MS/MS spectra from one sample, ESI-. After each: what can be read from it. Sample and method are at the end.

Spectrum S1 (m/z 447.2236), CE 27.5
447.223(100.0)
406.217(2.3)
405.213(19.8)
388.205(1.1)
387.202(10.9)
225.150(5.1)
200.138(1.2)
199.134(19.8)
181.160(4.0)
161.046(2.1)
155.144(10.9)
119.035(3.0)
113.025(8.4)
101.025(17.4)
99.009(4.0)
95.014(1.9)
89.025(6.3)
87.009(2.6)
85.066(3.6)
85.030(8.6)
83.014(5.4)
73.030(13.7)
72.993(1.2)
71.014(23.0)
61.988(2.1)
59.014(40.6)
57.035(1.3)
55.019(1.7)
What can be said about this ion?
The ion is C21H35O10-.
Peak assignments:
447.223 C21H35O10- (precursor)
405.213 C19H33O9- loss of C2H2O
387.202 C19H31O8- loss of C2H4O2
225.150 C13H21O3-
199.134 C11H19O3-
181.160 C12H21O-
161.046 C6H9O5-
155.144 C10H19O-
119.035 C4H7O4-
113.025 C5H5O3-
101.025 C4H5O3-
99.009 C4H3O3-
95.014 C5H3O2-
89.025 C3H5O3-
87.009 C3H3O3-
85.066 C5H9O-
85.030 C4H5O2-
83.014 C4H3O2-
73.030 C3H5O2-
71.014 C3H3O2-
59.014 C2H3O2-
55.019 C3H3O-

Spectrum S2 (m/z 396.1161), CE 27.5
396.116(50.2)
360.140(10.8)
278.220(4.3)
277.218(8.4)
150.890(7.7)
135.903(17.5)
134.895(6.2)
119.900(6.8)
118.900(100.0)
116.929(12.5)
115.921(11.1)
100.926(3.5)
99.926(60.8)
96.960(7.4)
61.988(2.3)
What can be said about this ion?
Unassigned.

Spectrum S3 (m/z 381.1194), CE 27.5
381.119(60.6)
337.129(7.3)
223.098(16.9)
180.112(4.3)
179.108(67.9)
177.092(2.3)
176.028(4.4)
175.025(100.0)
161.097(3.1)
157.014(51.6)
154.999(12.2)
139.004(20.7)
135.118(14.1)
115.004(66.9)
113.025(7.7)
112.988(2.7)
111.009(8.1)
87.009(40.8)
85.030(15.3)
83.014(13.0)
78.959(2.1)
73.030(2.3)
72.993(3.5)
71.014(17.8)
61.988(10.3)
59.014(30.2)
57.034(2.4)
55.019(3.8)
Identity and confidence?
The ion is C18H21O9-.
Peak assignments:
381.119 C18H21O9- (precursor)
337.129 C17H21O7- loss of CO2
223.098 C12H15O4- loss of C6H6O5
179.108 C11H15O2-
175.025 C6H7O6-
157.014 C6H5O5-
135.118 C10H15-
115.004 C4H3O4-
113.025 C5H5O3-
111.009 C5H3O3-
87.009 C3H3O3-
85.030 C4H5O2-
83.014 C4H3O2-
71.014 C3H3O2-
59.014 C2H3O2-

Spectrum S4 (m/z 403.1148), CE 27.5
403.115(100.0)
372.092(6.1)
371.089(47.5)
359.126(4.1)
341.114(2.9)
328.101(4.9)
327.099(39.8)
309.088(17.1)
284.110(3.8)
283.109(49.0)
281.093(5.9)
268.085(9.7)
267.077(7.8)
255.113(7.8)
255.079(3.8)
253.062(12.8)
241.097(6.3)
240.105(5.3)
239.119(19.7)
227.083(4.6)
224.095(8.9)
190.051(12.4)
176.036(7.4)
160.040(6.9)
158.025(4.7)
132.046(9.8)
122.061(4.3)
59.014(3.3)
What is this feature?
Ion C19H19N2O8-, likely [M-H]- of C19H20N2O8; structure open.
Peak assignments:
403.115 C19H19N2O8- (precursor)
371.089 C18H15N2O7- loss of CH4O
359.126 C18H19N2O6- loss of CO2
341.114 C18H17N2O5- loss of CH2O3
327.099 C17H15N2O5- loss of C2H4O3
309.088 C17H13N2O4- loss of C2H6O4
283.109 C16H15N2O3- loss of C3H4O5
281.093 C16H13N2O3- loss of C3H6O5
268.085 C15H12N2O3-•
267.077 C15H11N2O3- loss of C4H8O5
255.113 C15H15N2O2- loss of C4H4O6
255.079 C14H11N2O3- loss of C5H8O5
253.062 C14H9N2O3- loss of C5H10O5
239.119 C15H15N2O- loss of C4H4O7
227.083 C13H11N2O2- loss of C6H8O6
190.051 C10H8NO3-
176.036 C9H6NO3-
160.040 C9H6NO2-
132.046 C8H6NO-
122.061 C7H8NO-
59.014 C2H3O2-

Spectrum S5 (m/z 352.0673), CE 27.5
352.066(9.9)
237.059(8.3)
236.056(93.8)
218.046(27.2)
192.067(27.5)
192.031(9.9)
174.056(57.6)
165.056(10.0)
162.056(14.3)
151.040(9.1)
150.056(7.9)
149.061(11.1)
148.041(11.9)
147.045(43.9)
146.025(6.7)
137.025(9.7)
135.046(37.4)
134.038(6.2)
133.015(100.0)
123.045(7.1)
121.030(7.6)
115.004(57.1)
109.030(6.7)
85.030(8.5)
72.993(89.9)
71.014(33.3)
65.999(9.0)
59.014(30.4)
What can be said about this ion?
Ion C15H14NO9-, likely [M-H]- of C15H15NO9; structure open.
Peak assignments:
352.066 C15H14NO9- (precursor)
236.056 C11H10NO5- loss of C4H4O4
218.046 C11H8NO4- loss of C4H6O5
192.067 C10H10NO3- loss of C5H4O6
192.031 C9H6NO4- loss of C6H8O5
174.056 C10H8NO2- loss of C5H6O7
165.056 C9H9O3- loss of C6H5NO6
162.056 C9H8NO2- loss of C6H6O7
151.040 C8H7O3-
150.056 C8H8NO2-
149.061 C9H9O2-
148.041 C8H6NO2-
147.045 C9H7O2-
137.025 C7H5O3-
135.046 C8H7O2-
133.015 C4H5O5-
123.045 C7H7O2-
121.030 C7H5O2-
115.004 C4H3O4-
109.030 C6H5O2-
85.030 C4H5O2-
72.993 C2HO3-
71.014 C3H3O2-
65.999 C3NO-
59.014 C2H3O2-

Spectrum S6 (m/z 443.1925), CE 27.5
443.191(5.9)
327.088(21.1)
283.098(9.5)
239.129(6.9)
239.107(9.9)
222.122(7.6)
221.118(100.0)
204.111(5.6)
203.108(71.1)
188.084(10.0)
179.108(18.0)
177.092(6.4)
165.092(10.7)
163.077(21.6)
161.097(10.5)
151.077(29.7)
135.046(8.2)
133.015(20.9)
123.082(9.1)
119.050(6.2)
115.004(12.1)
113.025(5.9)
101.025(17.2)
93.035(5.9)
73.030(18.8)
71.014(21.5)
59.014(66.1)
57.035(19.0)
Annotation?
The ion is C21H31O10-.
Peak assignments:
443.191 C21H31O10- (precursor)
327.088 C18H15O6- loss of C3H16O4
239.129 C13H19O4-
239.107 C16H15O2-
221.118 C13H17O3-
203.108 C13H15O2-
188.084 C12H12O2-•
179.108 C11H15O2-
177.092 C11H13O2-
165.092 C10H13O2-
163.077 C10H11O2-
161.097 C11H13O-
151.077 C9H11O2-
135.046 C8H7O2-
133.015 C4H5O5-
123.082 C8H11O-
119.050 C8H7O-
115.004 C4H3O4-
113.025 C5H5O3-
101.025 C4H5O3-
93.035 C6H5O-
73.030 C3H5O2-
71.014 C3H3O2-
59.014 C2H3O2-
57.035 C3H5O-

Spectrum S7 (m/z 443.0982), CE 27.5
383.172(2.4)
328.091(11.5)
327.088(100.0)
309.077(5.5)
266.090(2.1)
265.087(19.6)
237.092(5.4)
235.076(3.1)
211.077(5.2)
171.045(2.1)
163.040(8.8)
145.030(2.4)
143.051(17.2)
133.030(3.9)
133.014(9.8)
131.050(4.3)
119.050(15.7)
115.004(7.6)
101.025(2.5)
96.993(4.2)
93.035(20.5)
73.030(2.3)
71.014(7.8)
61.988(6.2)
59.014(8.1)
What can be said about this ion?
Ion C22H19O10-, likely [M-H]- of C22H20O10; structure open.
Peak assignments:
327.088 C18H15O6- loss of C4H4O4
309.077 C18H13O5- loss of C4H6O5
265.087 C17H13O3- loss of C5H6O7
237.092 C16H13O2-
211.077 C14H11O2-
163.040 C9H7O3-
143.051 C10H7O-
133.014 C4H5O5-
131.050 C9H7O-
119.050 C8H7O-
115.004 C4H3O4-
96.993 C4HO3-
93.035 C6H5O-
71.014 C3H3O2-
59.014 C2H3O2-
Chance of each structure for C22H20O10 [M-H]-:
O=C(O)CC(OC(=O)C1C(c2ccc(O)cc2)C(C(=O)O)C1c1ccc(O)cc1)C(=O)O (in silico), p=0.19
something else, p=0.81

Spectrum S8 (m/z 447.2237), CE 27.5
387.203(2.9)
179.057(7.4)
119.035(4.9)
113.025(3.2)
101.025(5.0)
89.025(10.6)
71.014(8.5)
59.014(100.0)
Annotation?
The ion is C21H35O10-.
Peak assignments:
179.057 C6H11O6-
119.035 C4H7O4-
101.025 C4H5O3-
89.025 C3H5O3-
71.014 C3H3O2-
59.014 C2H3O2-

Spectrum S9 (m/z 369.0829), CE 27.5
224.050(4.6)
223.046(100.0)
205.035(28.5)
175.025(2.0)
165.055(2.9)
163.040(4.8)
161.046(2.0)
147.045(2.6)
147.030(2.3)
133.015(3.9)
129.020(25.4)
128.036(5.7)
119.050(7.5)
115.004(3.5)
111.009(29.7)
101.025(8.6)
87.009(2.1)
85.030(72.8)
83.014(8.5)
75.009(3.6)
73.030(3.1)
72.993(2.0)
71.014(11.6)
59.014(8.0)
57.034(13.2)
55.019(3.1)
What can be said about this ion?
Ion C16H17O10-, likely [M-H]- of C16H18O10; structure open.
Peak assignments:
223.046 C7H11O8- loss of C9H6O2
205.035 C7H9O7- loss of C9H8O3
163.040 C9H7O3-
129.020 C5H5O4-
119.050 C8H7O-
111.009 C5H3O3-
101.025 C4H5O3-
85.030 C4H5O2-
83.014 C4H3O2-
71.014 C3H3O2-
59.014 C2H3O2-
57.034 C3H5O-
Chance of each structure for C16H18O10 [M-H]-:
COC(C(O)C(=O)O)C(O)C(OC(=O)C=Cc1ccc(O)cc1)C(=O)O (in silico), p=0.09
COC(C(OC(=O)C=Cc1ccc(O)cc1)C(=O)O)C(O)C(O)C(=O)O (in silico), p=0.04
something else, p=0.87

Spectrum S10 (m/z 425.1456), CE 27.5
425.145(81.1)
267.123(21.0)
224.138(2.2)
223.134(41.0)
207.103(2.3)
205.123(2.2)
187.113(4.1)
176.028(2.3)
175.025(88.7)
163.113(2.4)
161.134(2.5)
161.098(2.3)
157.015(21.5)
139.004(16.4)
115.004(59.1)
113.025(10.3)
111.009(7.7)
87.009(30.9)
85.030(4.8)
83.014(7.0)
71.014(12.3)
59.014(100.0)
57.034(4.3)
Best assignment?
The ion is C20H25O10-.
Peak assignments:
425.145 C20H25O10- (precursor)
267.123 C14H19O5- loss of C6H6O5
223.134 C13H19O3-
187.113 C13H15O-
175.025 C6H7O6-
157.015 C6H5O5-
115.004 C4H3O4-
113.025 C5H5O3-
111.009 C5H3O3-
87.009 C3H3O3-
85.030 C4H5O2-
83.014 C4H3O2-
71.014 C3H3O2-
59.014 C2H3O2-
57.034 C3H5O-

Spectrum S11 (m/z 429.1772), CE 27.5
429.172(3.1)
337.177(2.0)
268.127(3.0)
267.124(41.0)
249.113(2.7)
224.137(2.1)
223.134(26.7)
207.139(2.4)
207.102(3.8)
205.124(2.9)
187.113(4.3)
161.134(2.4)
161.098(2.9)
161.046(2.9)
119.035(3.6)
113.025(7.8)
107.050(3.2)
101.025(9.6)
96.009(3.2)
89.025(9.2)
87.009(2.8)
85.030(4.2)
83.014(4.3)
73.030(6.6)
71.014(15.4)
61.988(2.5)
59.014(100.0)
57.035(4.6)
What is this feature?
Ion C20H29O10-, likely [M-H]- of C20H30O10; structure open.
Peak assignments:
267.124 C14H19O5- loss of C6H10O5
223.134 C13H19O3-
187.113 C13H15O-
113.025 C5H5O3-
101.025 C4H5O3-
89.025 C3H5O3-
85.030 C4H5O2-
83.014 C4H3O2-
73.030 C3H5O2-
71.014 C3H3O2-
59.014 C2H3O2-
57.035 C3H5O-

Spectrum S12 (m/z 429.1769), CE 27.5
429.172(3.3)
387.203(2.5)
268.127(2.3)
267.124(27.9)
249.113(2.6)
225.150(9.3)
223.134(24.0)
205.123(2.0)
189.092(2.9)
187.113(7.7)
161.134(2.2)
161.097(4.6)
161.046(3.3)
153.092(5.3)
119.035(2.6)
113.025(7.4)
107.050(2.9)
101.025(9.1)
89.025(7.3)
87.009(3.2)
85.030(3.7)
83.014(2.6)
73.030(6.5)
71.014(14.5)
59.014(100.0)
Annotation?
Ion C20H29O10-, likely [M-H]- of C20H30O10; structure open.
Peak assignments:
429.172 C20H29O10- (precursor)
267.124 C14H19O5- loss of C6H10O5
225.150 C13H21O3-
223.134 C13H19O3-
187.113 C13H15O-
161.097 C11H13O-
153.092 C9H13O2-
113.025 C5H5O3-
101.025 C4H5O3-
89.025 C3H5O3-
73.030 C3H5O2-
71.014 C3H3O2-
59.014 C2H3O2-

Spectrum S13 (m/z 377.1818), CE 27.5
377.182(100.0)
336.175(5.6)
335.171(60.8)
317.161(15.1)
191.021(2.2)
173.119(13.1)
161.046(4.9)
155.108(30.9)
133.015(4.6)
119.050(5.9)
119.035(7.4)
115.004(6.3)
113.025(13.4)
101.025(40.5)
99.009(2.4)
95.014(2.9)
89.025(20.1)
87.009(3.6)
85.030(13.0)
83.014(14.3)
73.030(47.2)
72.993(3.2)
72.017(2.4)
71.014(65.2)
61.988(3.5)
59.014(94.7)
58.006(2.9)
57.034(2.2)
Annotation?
The ion is C17H29O9-.
Peak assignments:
377.182 C17H29O9- (precursor)
335.171 C15H27O8- loss of C2H2O
317.161 C15H25O7- loss of C2H4O2
173.119 C9H17O3-
161.046 C6H9O5-
155.108 C9H15O2-
133.015 C4H5O5-
119.050 C8H7O-
119.035 C4H7O4-
115.004 C4H3O4-
113.025 C5H5O3-
101.025 C4H5O3-
89.025 C3H5O3-
85.030 C4H5O2-
83.014 C4H3O2-
73.030 C3H5O2-
71.014 C3H3O2-
59.014 C2H3O2-

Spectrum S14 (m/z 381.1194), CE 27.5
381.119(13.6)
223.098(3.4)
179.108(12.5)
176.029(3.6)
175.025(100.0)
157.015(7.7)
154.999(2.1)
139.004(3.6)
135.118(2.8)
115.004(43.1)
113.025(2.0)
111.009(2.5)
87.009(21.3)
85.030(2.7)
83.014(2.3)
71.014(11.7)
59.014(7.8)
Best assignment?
Ion C18H21O9-, likely [M-H]- of C18H22O9; structure open.
Peak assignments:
381.119 C18H21O9- (precursor)
179.108 C11H15O2-
175.025 C6H7O6-
157.015 C6H5O5-
115.004 C4H3O4-
87.009 C3H3O3-
71.014 C3H3O2-
59.014 C2H3O2-

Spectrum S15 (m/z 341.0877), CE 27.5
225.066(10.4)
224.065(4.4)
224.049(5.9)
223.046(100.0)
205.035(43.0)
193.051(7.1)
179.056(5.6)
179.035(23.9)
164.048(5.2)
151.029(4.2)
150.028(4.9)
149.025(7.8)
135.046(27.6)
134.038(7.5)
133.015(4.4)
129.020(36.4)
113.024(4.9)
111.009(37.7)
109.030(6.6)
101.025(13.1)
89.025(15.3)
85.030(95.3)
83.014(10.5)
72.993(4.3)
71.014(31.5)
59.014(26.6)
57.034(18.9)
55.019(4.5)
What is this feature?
The ion is C15H17O9-.
Peak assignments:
223.046 C7H11O8- loss of C8H6O
205.035 C7H9O7- loss of C8H8O2
193.051 C10H9O4- loss of C5H8O5
179.056 C6H11O6- loss of C9H6O3
179.035 C9H7O4- loss of C6H10O5
149.025 C8H5O3- loss of C7H12O6
135.046 C8H7O2-
133.015 C4H5O5-
129.020 C5H5O4-
113.024 C5H5O3-
111.009 C5H3O3-
109.030 C6H5O2-
101.025 C4H5O3-
89.025 C3H5O3-
85.030 C4H5O2-
83.014 C4H3O2-
72.993 C2HO3-
71.014 C3H3O2-
59.014 C2H3O2-
57.034 C3H5O-
55.019 C3H3O-

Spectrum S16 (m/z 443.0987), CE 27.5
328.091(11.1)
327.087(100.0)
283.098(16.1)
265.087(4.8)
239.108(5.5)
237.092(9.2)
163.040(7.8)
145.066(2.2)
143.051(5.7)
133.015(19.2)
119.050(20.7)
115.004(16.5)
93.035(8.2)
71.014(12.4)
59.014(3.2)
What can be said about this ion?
Ion C22H19O10-, likely [M-H]- of C22H20O10; structure open.
Peak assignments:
327.087 C18H15O6- loss of C4H4O4
283.098 C17H15O4- loss of C5H4O6
265.087 C17H13O3- loss of C5H6O7
239.108 C16H15O2-
237.092 C16H13O2-
163.040 C9H7O3-
143.051 C10H7O-
133.015 C4H5O5-
119.050 C8H7O-
115.004 C4H3O4-
93.035 C6H5O-
71.014 C3H3O2-
Chance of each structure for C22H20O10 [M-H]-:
O=C(O)CC(OC(=O)C1C(c2ccc(O)cc2)C(C(=O)O)C1c1ccc(O)cc1)C(=O)O (in silico), p=0.19
something else, p=0.81

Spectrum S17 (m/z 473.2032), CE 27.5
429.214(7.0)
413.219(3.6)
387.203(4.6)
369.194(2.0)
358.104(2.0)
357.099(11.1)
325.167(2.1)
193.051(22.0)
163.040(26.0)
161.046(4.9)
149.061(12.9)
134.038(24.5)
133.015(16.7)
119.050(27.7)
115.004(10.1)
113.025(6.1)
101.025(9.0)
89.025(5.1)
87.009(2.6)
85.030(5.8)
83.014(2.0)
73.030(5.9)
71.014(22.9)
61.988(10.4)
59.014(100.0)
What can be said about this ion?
Best ion formula, uncertain: C22H33O11-.
Peak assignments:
429.214 C21H33O9- loss of CO2
387.203 C19H31O8- loss of C3H2O3
357.099 C19H17O7- loss of C3H16O4
193.051 C10H9O4-
163.040 C9H7O3-
161.046 C6H9O5-
149.061 C9H9O2-
134.038 C8H6O2-•
133.015 C4H5O5-
119.050 C8H7O-
115.004 C4H3O4-
113.025 C5H5O3-
101.025 C4H5O3-
89.025 C3H5O3-
85.030 C4H5O2-
73.030 C3H5O2-
71.014 C3H3O2-
59.014 C2H3O2-

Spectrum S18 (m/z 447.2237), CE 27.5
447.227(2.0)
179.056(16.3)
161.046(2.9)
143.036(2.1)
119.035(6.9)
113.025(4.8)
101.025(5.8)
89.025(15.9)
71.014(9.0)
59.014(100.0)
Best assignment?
The ion is C21H35O10-. Class: Prenol lipids.
Peak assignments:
447.227 C21H35O10- (precursor)
179.056 C6H11O6-
119.035 C4H7O4-
113.025 C5H5O3-
101.025 C4H5O3-
89.025 C3H5O3-
71.014 C3H3O2-
59.014 C2H3O2-

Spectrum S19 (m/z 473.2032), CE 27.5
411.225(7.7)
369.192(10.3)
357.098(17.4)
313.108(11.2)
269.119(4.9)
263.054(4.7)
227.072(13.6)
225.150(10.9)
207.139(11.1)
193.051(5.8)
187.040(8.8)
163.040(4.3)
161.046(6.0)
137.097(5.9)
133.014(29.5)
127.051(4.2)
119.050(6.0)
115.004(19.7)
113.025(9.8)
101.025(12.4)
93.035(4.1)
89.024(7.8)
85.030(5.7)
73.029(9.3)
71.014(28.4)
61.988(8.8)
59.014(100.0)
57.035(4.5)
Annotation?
Ion C22H33O11-, likely [M-H]- of C22H34O11; structure open.
Peak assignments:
369.192 C19H29O7- loss of C3H4O4
357.098 C19H17O7- loss of C3H16O4
227.072 C14H11O3-
225.150 C13H21O3-
207.139 C13H19O2-
193.051 C10H9O4-
187.040 C11H7O3-
163.040 C9H7O3-
161.046 C6H9O5-
137.097 C9H13O-
133.014 C4H5O5-
119.050 C8H7O-
115.004 C4H3O4-
113.025 C5H5O3-
101.025 C4H5O3-
93.035 C6H5O-
89.024 C3H5O3-
85.030 C4H5O2-
73.029 C3H5O2-
71.014 C3H3O2-
59.014 C2H3O2-
57.035 C3H5O-

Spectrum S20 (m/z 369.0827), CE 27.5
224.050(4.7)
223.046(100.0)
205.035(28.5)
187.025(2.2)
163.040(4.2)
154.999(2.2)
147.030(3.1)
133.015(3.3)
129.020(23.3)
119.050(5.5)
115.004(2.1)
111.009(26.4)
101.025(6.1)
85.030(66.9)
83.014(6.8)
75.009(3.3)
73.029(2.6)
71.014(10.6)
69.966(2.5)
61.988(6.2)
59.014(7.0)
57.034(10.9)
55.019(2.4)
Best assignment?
Ion C16H17O10-, likely [M-H]- of C16H18O10; structure open.
Peak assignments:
223.046 C7H11O8- loss of C9H6O2
205.035 C7H9O7- loss of C9H8O3
163.040 C9H7O3-
129.020 C5H5O4-
119.050 C8H7O-
111.009 C5H3O3-
101.025 C4H5O3-
85.030 C4H5O2-
83.014 C4H3O2-
71.014 C3H3O2-
59.014 C2H3O2-
57.034 C3H5O-
Chance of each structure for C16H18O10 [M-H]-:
COC(C(O)C(=O)O)C(O)C(OC(=O)C=Cc1ccc(O)cc1)C(=O)O (in silico), p=0.09
COC(C(OC(=O)C=Cc1ccc(O)cc1)C(=O)O)C(O)C(O)C(=O)O (in silico), p=0.04
something else, p=0.87

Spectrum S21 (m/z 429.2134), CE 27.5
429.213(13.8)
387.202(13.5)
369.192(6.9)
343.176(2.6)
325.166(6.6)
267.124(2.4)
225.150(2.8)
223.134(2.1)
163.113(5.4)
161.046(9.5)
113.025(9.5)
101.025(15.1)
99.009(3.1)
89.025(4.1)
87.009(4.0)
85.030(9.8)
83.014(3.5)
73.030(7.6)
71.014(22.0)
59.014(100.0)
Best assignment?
Ion C21H33O9-, likely [M-H]- of C21H34O9; structure open.
Peak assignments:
429.213 C21H33O9- (precursor)
387.202 C19H31O8- loss of C2H2O
369.192 C19H29O7- loss of C2H4O2
325.166 C17H25O6- loss of C4H8O3
163.113 C11H15O-
161.046 C6H9O5-
113.025 C5H5O3-
101.025 C4H5O3-
89.025 C3H5O3-
87.009 C3H3O3-
85.030 C4H5O2-
73.030 C3H5O2-
71.014 C3H3O2-
59.014 C2H3O2-

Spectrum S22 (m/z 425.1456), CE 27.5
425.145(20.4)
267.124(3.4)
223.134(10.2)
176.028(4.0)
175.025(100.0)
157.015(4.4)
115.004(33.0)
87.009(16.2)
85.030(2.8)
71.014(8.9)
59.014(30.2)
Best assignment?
Ion C20H25O10-, likely [M-H]- of C20H26O10; structure open.
Peak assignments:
425.145 C20H25O10- (precursor)
223.134 C13H19O3-
175.025 C6H7O6-
157.015 C6H5O5-
115.004 C4H3O4-
87.009 C3H3O3-
71.014 C3H3O2-
59.014 C2H3O2-

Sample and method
Source given for the study: Carica papaya
Acquired on: Q Exactive
Study: Reference metabolome of Carica papaya, several tissues, redundant spectra removed
